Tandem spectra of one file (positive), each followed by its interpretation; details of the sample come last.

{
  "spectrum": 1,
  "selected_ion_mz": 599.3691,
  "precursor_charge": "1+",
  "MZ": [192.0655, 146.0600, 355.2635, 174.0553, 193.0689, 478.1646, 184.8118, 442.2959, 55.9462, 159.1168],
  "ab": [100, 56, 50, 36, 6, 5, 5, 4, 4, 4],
  "assignment": ["C10H10NO3+", "C9H8NO+", "C24H35O2+", "C10H8NO2+", "", "", "", "C27H40NO4+", "", ""]
}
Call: Likely formula C34H47NO7 ([M+NH4]+, ion C34H51N2O7+). Class: Steroids and steroid derivatives. Eluted at 5.9 min.
Chance of each structure for C34H47NO7 [M+NH4]+: 0.15 CC(CCC(=O)O)C1CCC2C3C(O)CC4CC(OC(=O)CC5C(=O)Nc6ccccc65)CCC4(C)C3CC(O)C12C (in silico); 0.85 none of these

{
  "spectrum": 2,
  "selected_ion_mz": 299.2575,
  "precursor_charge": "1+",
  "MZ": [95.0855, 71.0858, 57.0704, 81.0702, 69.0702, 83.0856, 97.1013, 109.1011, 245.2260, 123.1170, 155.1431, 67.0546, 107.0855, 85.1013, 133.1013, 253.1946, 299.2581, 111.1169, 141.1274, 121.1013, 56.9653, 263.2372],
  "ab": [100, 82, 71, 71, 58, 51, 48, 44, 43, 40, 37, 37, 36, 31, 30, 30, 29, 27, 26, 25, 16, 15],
  "assignment": ["C7H11+", "C5H11+", "C4H9+", "C6H9+", "C5H9+", "C6H11+", "C7H13+", "C8H13+", "C18H29+ (loss of 3 H2O)", "C9H15+", "C10H19O+", "C5H7+", "C8H11+", "C6H13+", "C10H13+", "", "C18H35O3+ precursor", "C8H15+", "C9H17O+", "C9H13+", "", "C18H31O+ (loss of 2 H2O)"]
}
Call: Likely formula C18H34O3 ([M+H]+, ion C18H35O3+). Class: Fatty Acyls. Eluted at 5.9 min.
Chance of each structure for C18H34O3 [M+H]+: 0.46 9-Oxooctadecanoic acid, CCCCCCCCCC(=O)CCCCCCCC(=O)O; 0.05 10-Oxooctadecanoic acid, CCCCCCCCC(=O)CCCCCCCCC(=O)O; 0.04 FA 18:1+1O, CCCCCCCCC1OC1CCCCCCCC(=O)O; 0.45 none of these

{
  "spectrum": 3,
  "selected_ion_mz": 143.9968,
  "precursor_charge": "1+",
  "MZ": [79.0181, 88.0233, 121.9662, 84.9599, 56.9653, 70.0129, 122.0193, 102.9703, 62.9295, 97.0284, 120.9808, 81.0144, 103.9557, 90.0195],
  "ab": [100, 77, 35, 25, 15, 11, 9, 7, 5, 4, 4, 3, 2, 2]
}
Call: No confident match or formula. Eluted at 5.9 min.

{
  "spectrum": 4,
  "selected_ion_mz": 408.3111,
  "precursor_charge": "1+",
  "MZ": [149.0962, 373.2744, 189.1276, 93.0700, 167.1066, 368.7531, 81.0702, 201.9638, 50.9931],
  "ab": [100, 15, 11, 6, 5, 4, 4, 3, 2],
  "assignment": ["C10H13O+", "C24H37O3+ (loss of H2O + NH3)", "C13H17O+", "C7H9+", "C10H15O2+", "", "", "", ""]
}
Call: Composition C24H42NO4+; not identified further. Eluted at 6.0 min.

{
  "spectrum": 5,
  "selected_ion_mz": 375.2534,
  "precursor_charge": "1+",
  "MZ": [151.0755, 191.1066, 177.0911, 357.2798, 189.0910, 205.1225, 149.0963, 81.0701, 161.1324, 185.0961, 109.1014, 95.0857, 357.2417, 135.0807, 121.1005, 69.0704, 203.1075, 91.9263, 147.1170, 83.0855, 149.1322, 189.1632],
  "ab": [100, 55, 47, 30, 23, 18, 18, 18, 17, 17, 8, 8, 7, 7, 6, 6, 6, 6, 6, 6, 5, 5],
  "assignment": ["C9H11O2+", "C12H15O2+", "C11H13O2+", "", "C12H13O2+", "C13H17O2+", "C10H13O+", "C6H9+", "C12H17+", "C13H13O+", "C8H13+", "C7H11+", "C23H33O3+ (loss of H2O)", "C9H11O+", "C9H13+", "C5H9+", "C13H15O2+", "", "C11H15+", "C6H11+", "C11H17+", "C14H21+"]
}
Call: Composition C23H35O4+; not identified further. Eluted at 6.0 min.

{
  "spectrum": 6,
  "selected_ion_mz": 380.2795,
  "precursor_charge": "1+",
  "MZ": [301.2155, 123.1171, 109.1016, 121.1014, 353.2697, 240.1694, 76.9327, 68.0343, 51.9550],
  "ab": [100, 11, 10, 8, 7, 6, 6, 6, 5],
  "assignment": ["C20H29O2+ (loss of C2H9NO2)", "C9H15+", "C8H13+", "C9H13+", "C21H37O4+ (loss of HCN)", "", "", "", ""]
}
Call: Composition C22H38NO4+; not identified further. Eluted at 6.2 min.

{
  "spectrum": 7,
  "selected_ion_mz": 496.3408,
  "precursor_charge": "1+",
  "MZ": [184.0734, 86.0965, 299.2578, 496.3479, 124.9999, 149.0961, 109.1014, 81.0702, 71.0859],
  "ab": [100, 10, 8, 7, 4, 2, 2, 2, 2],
  "assignment": ["C5H15NO4P+", "C5H12N+", "C18H35O3+", "", "", "", "", "", ""]
}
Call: Composition C24H51NO7P+; not identified further. Class: Glycerophospholipids. Eluted at 6.2 min.

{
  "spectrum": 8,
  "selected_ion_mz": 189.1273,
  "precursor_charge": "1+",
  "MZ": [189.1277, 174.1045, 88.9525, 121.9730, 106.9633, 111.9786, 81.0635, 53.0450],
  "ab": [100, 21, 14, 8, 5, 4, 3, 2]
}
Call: Unknown. Eluted at 6.2 min.

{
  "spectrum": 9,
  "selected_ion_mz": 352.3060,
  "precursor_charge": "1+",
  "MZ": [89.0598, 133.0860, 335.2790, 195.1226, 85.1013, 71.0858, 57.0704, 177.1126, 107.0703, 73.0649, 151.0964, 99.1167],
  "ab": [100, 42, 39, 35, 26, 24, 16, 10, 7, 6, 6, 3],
  "assignment": ["", "", "C18H39O5+ (loss of NH3)", "C8H19O5+", "C6H13+", "C5H11+", "C4H9+", "", "C4H11O3+", "C4H9O+", "C6H15O4+", ""]
}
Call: Likely formula C18H38O5 ([M+NH4]+, ion C18H42NO5+). Class: Organooxygen compounds. Eluted at 6.2 min.
Chance of each structure for C18H38O5 [M+NH4]+: 0.37 2-[2-[2-(2-decoxyethoxy)ethoxy]ethoxy]ethanol, CCCCCCCCCCOCCOCCOCCOCCO; 0.05 2-[2-[2-[2-(8-methylnonoxy)ethoxy]ethoxy]ethoxy]ethanol, CC(C)CCCCCCCOCCOCCOCCOCCO; 0.58 none of these

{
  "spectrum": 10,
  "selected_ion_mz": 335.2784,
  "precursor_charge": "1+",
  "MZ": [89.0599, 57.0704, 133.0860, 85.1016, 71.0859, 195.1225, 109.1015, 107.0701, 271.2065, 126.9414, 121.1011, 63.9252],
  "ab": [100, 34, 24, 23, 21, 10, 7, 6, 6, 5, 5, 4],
  "assignment": ["", "C4H9+", "", "C6H13+", "C5H11+", "C8H19O5+", "C8H13+", "C4H11O3+", "", "", "C9H13+", ""]
}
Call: Composition C18H39O5+; not identified further. Class: Organooxygen compounds. May be an in-source fragment of scan 9. Eluted at 6.2 min.

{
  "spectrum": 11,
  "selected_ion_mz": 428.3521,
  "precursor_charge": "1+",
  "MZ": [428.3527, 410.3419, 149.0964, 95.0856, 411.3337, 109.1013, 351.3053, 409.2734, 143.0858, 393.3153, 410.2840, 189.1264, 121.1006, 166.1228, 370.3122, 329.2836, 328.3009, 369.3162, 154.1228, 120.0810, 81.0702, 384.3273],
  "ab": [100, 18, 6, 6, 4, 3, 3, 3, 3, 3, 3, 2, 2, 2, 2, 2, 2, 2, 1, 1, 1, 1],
  "assignment": ["C28H46NO2+ precursor", "C28H44NO+ (loss of H2O)", "C10H13O+", "C7H11+", "", "C8H13+", "C26H39+ (loss of C2H7NO2)", "", "C11H11+", "C28H41O+ (loss of H2O + NH3)", "", "C13H17O+", "C9H13+", "C10H16NO+", "C25H40NO+ (loss of C3H6O)", "C23H37O+ (loss of C5H9NO)", "C23H38N+", "C26H41O+ (loss of C2H5NO)", "C9H16NO+", "C8H10N+", "C6H9+", "C26H42NO+ (loss of C2H4O)"]
}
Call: Ion formula probably C28H46NO2+. Eluted at 6.3 min.

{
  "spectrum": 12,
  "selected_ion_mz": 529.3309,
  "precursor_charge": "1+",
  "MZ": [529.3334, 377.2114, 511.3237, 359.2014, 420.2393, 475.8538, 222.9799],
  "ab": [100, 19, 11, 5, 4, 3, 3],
  "assignment": ["C35H45O4+ precursor", "C25H29O3+", "C35H43O3+ (loss of H2O)", "C25H27O2+", "", "", ""]
}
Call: Formula only (level 4): ion C35H45O4+; adduct uncertain. Eluted at 6.3 min.

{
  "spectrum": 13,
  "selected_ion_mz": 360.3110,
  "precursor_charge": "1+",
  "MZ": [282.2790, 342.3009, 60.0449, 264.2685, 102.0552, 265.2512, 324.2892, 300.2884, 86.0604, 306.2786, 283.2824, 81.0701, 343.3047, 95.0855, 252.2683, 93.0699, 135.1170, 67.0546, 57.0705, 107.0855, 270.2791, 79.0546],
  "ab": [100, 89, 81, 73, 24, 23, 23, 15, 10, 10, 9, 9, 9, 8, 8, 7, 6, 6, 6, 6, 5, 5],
  "assignment": ["C18H36NO+ (loss of C2H6O3)", "C20H40NO3+ (loss of H2O)", "C2H6NO+", "C18H34N+ (loss of C2H8O4)", "C4H8NO2+", "C18H33O+ (loss of C2H9NO3)", "C20H38NO2+ (loss of 2 H2O)", "C18H38NO2+ (loss of C2H4O2)", "C4H8NO+", "C20H36NO+ (loss of 3 H2O)", "", "C6H9+", "", "C7H11+", "C17H34N+", "C7H9+", "C10H15+", "C5H7+", "C4H9+", "C8H11+", "C17H36NO+ (loss of C3H6O3)", "C6H7+"]
}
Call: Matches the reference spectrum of Cer 20:0;O3: C20H41NO4, ion [M+H]+. Belongs to ceramide. Eluted at 6.3 min.

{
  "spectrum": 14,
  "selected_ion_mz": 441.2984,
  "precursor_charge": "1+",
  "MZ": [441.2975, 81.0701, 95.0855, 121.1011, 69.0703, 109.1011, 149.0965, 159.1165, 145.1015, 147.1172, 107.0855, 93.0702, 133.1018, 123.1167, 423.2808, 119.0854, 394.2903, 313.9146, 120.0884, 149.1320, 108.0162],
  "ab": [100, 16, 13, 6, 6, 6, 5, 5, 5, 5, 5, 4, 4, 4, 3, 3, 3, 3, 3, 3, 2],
  "assignment": ["C28H41O4+ precursor", "C6H9+", "C7H11+", "C9H13+", "C5H9+", "C8H13+", "C10H13O+", "C12H15+", "C11H13+", "C11H15+", "C8H11+", "C7H9+", "C10H13+", "C9H15+", "", "C9H11+", "", "", "", "C11H17+", ""]
}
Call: Composition C28H41O4+; not identified further. Eluted at 6.4 min.

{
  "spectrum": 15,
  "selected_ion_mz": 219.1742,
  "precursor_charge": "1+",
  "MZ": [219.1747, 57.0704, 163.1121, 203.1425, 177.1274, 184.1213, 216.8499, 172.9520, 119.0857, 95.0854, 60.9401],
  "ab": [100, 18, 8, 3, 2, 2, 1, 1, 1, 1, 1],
  "assignment": ["C15H23O+ precursor", "C4H9+", "C11H15O+ (loss of C4H8)", "C14H19O+ (loss of CH4)", "C12H17O+ (loss of C3H6)", "", "", "", "C9H11+", "C7H11+", ""]
}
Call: Composition C15H23O+; not identified further. Eluted at 6.4 min.

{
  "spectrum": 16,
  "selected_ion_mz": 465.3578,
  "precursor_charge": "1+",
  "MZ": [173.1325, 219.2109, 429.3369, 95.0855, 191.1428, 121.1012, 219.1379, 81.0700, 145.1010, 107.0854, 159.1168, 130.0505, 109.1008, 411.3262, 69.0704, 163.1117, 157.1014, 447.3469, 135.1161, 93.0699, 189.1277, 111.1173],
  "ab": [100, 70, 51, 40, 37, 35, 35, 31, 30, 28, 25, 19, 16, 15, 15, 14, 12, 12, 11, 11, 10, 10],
  "assignment": ["C13H17+", "C16H27+", "C28H45O3+ (loss of 2 H2O)", "C7H11+", "C13H19O+", "C9H13+", "C14H19O2+", "C6H9+", "C11H13+", "C8H11+", "C12H15+", "", "C8H13+", "C28H43O2+ (loss of 3 H2O)", "C5H9+", "C11H15O+", "C12H13+", "C28H47O4+ (loss of H2O)", "C10H15+", "C7H9+", "C13H17O+", "C8H15+"]
}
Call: Composition C28H49O5+; not identified further. Eluted at 6.4 min.

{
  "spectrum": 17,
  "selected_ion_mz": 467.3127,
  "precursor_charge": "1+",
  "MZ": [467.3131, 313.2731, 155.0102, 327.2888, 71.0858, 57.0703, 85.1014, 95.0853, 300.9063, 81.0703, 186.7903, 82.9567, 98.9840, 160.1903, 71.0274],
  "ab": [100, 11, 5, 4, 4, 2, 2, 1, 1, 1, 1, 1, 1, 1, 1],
  "assignment": ["C28H44NaO4+ precursor", "C19H37O3+", "", "C20H39O3+", "C5H11+", "C4H9+", "C6H13+", "C7H11+", "", "C6H9+", "", "", "", "", ""]
}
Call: Composition C28H44NaO4+; not identified further. This ion alone may not settle the call. Eluted at 6.5 min.

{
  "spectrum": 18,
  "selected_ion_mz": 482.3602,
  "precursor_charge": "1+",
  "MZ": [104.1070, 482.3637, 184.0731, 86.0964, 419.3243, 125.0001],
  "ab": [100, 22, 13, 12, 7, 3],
  "assignment": ["C5H14NO+", "C24H53NO6P+ precursor", "C5H15NO4P+", "C5H12N+", "", "C2H6O4P+"]
}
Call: Lipid LPC O-16:0 (C24H52NO6P, [M+H]+), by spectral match. Belongs to ether lysophosphatidylcholine. Eluted at 6.5 min.

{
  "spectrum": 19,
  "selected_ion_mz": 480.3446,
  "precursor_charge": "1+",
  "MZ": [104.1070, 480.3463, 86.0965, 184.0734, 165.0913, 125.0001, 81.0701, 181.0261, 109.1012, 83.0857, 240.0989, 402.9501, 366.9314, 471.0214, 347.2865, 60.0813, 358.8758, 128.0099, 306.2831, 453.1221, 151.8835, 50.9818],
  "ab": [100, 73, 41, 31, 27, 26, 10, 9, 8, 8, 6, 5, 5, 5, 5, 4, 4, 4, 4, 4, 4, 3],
  "assignment": ["C5H14NO+", "C24H51NO6P+ precursor", "C5H12N+", "C5H15NO4P+", "C10H13O2+", "C2H6O4P+", "C6H9+", "C5H10O5P+", "C8H13+", "C6H11+", "C8H19NO5P+", "", "", "", "", "C3H10N+", "", "CH7NO4P+", "", "", "", ""]
}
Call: Likely formula C24H50NO6P ([M+H]+, ion C24H51NO6P+). Class: Glycerophospholipids. Eluted at 6.5 min.

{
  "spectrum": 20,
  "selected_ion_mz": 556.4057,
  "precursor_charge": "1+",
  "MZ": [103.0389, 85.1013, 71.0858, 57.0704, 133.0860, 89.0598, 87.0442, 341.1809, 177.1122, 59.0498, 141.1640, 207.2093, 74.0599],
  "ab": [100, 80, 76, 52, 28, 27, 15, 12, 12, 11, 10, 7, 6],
  "assignment": ["C4H7O3+", "C6H13+", "C5H11+", "C4H9+", "C6H13O3+", "C4H9O2+", "C4H7O2+", "C14H29O9+", "C8H17O4+", "C3H7O+", "C10H21+", "", ""]
}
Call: Likely formula C27H54O10 ([M+NH4]+, ion C27H58NO10+). Eluted at 6.5 min.

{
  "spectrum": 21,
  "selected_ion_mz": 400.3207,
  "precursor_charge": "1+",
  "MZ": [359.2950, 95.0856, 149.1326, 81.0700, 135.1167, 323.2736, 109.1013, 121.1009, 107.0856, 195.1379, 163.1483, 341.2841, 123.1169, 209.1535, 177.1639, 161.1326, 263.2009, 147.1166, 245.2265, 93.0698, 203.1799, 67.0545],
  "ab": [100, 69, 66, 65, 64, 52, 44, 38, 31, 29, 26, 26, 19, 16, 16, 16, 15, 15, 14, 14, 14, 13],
  "assignment": ["C24H39O2+ (loss of C2H3N)", "C7H11+", "C11H17+", "C6H9+", "C10H15+", "C24H35+ (loss of C2H7NO2)", "C8H13+", "C9H13+", "C8H11+", "C12H19O2+", "C12H19+", "C24H37O+ (loss of C2H5NO)", "C9H15+", "C13H21O2+", "C13H21+", "C12H17+", "C17H27O2+", "C11H15+", "C18H29+", "C7H9+", "C15H23+", "C5H7+"]
}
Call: Composition C26H42NO2+; not identified further. Class: Steroids and steroid derivatives. Eluted at 6.7 min.

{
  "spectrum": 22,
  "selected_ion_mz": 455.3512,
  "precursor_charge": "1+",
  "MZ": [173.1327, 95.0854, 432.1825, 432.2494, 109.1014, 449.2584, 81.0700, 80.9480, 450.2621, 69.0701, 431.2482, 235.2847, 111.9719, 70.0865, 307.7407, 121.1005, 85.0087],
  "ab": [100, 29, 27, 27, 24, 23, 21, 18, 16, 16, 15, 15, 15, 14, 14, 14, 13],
  "assignment": ["C13H17+", "C7H11+", "", "", "C8H13+", "", "C6H9+", "", "", "C5H9+", "", "", "", "", "", "C9H13+", ""]
}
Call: Composition C30H47O3+; not identified further. Eluted at 6.8 min.

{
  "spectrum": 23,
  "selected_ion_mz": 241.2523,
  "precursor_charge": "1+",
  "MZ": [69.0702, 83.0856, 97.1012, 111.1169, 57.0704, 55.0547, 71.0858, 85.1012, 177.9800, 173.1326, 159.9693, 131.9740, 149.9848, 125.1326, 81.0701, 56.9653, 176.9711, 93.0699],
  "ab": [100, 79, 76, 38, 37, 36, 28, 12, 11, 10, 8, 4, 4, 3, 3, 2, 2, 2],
  "assignment": ["C5H9+", "C6H11+", "C7H13+", "C8H15+", "C4H9+", "C4H7+", "C5H11+", "C6H13+", "", "", "", "", "", "", "", "", "", ""]
}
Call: Composition C16H33O+; not identified further. Eluted at 6.8 min.

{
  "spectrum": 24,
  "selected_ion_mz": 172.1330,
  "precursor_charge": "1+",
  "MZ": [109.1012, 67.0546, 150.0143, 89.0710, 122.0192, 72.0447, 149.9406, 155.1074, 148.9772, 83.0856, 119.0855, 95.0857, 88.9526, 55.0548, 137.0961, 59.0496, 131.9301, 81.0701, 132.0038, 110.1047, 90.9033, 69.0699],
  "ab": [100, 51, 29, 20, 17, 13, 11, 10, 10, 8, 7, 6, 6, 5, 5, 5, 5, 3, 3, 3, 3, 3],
  "assignment": ["C8H13+ (loss of CH5NO2)", "C5H7+", "", "", "", "", "", "C9H15O2+ (loss of NH3)", "", "C6H11+ (loss of C3H7NO2)", "C9H11+ (loss of 2 H2O + NH3)", "C7H11+ (loss of C2H7NO2)", "", "C4H7+", "C9H13O+ (loss of H2O + NH3)", "C3H7O+", "", "", "", "", "", ""]
}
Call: Composition C9H18NO2+; not identified further. Possibly formed in the source. Eluted at 7.0 min.

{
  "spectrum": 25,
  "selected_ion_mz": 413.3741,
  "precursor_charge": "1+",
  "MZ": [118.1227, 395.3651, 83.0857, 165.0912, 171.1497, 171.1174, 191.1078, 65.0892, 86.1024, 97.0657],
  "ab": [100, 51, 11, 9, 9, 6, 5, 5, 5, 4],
  "assignment": ["C6H16NO+", "C24H47N2O2+ (loss of H2O)", "C6H11+", "C10H13O2+", "C9H19N2O+", "C13H15+", "C12H15O2+", "", "", "C6H9O+"]
}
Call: Likely formula C24H48N2O3 ([M+H]+, ion C24H49N2O3+). Class: Carboxylic acids and derivatives. Eluted at 7.4 min.

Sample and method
Organism: Rattus norvegicus
Mass spectrometer: maXis
Method: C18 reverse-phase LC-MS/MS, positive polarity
Material: feces
Title: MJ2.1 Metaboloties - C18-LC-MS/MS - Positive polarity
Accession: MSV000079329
